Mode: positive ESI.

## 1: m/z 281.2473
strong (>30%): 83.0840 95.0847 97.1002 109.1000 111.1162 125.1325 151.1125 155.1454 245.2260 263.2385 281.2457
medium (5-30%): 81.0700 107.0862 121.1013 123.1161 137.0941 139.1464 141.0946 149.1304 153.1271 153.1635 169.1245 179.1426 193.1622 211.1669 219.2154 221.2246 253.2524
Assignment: Composition C18H33O2+; not identified further. Elutes at 341 s.

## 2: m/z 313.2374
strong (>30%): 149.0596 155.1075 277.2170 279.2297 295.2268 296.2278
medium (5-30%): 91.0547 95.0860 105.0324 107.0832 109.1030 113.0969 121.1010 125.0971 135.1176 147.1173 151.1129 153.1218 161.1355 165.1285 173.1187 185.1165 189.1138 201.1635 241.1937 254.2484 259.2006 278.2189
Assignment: Composition C18H33O4+; not identified further. Elutes at 320 s.

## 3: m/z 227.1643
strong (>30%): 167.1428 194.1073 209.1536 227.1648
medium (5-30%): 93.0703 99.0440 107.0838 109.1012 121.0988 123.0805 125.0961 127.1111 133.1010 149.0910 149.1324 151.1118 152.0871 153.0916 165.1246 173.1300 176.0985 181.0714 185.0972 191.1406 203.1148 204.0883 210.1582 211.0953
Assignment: Composition C13H23O3+; not identified further. Elutes at 258 s.

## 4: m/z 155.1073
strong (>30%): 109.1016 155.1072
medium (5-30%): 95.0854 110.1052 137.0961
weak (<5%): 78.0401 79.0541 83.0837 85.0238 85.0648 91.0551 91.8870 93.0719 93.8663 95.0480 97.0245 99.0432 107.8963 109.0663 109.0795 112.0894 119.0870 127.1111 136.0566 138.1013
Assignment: Composition C9H15O2+; not identified further. Elutes at 263 s.

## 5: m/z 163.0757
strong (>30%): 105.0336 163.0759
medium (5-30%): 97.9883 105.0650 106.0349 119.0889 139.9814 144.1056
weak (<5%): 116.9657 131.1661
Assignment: Ion C10H11O2+, likely [M+H]+ of C10H10O2; structure open. Elutes at 316 s.
Chance of each structure for C10H10O2 [M+H]+: 0.41 Benzoylacetone, CC(=O)CC(=O)c1ccccc1; 0.11 Allyl benzoate, C=CCOC(=O)c1ccccc1; 0.10 1-(7-methoxycyclohepta-1,3,4,6-tetraen-1-yl)ethanone, COC1=CC=C=CC=C1C(C)=O; 0.38 none of these

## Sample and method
Organism: Homo sapiens
Mass spectrometer: maXis (Bruker Daltonics maXis series)
Preparation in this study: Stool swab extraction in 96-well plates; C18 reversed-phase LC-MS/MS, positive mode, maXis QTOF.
Material: human stool
Study: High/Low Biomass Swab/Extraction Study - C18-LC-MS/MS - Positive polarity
Keywords: HighBiomass, LowBiomass
